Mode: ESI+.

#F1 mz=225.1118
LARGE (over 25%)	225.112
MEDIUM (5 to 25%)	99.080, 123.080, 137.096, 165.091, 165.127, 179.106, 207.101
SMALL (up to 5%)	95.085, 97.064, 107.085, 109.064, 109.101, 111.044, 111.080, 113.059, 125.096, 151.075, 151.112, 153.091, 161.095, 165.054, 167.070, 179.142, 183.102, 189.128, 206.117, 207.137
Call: Likely formula C12H16O4 ([M+H]+, ion C12H17O4+). (p = 0.96). tR 3.7 min.
Fragment ions: m/z 225.112 C12H17O4+ (precursor) | m/z 207.101 C12H15O3+ | m/z 183.102 C10H15O3+ | m/z 179.106 C11H15O2+ | m/z 167.070 C9H11O3+ | m/z 165.091 C10H13O2+ | m/z 165.054 C9H9O3+ | m/z 161.095 C11H13O+ | m/z 153.091 C9H13O2+ | m/z 151.112 C10H15O+ | m/z 151.075 C9H11O2+ | m/z 137.096 C9H13O+ | m/z 125.096 C8H13O+ | m/z 123.080 C8H11O+ | m/z 113.059 C6H9O2+ | m/z 111.080 C7H11O+ | m/z 111.044 C6H7O2+ | m/z 109.101 C8H13+ | m/z 109.064 C7H9O+ | m/z 107.085 C8H11+ | m/z 99.080 C6H11O+ | m/z 97.064 C6H9O+ | m/z 95.085 C7H11+

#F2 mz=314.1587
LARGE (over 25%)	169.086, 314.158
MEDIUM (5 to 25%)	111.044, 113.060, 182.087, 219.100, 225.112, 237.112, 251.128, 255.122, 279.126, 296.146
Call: Likely formula C15H20O6 ([M+NH4]+, ion C15H24NO6+). (p = 0.77). tR 3.7 min.
Fragment ions: m/z 314.158 C15H24NO6+ (precursor) | m/z 255.122 C13H19O5+ | m/z 251.128 C14H19O4+ | m/z 237.112 C13H17O4+ | m/z 225.112 C12H17O4+ | m/z 219.100 C13H15O3+ | m/z 169.086 C9H13O3+ | m/z 113.060 C6H9O2+ | m/z 111.044 C6H7O2+

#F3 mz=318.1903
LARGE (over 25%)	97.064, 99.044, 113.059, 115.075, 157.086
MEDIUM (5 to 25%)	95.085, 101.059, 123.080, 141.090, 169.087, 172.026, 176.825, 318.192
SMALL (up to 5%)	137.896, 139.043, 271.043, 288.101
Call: Likely formula C15H24O6 ([M+NH4]+, ion C15H28NO6+). (p = 0.91). tR 3.8 min.
Fragment ions: m/z 318.192 C15H28NO6+ (precursor) | m/z 157.086 C8H13O3+ | m/z 141.090 C8H13O2+ | m/z 123.080 C8H11O+ | m/z 115.075 C6H11O2+ | m/z 113.059 C6H9O2+ | m/z 101.059 C5H9O2+ | m/z 99.044 C5H7O2+ | m/z 97.064 C6H9O+ | m/z 95.085 C7H11+

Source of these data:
Organism or sample type: Homo sapiens
MS platform: LTQ Velos ETD
Sample: method: LC-MS/MS lipidomics positive mode; material: blood plasma; clinical group: reference population, no known metabolic disease
Project: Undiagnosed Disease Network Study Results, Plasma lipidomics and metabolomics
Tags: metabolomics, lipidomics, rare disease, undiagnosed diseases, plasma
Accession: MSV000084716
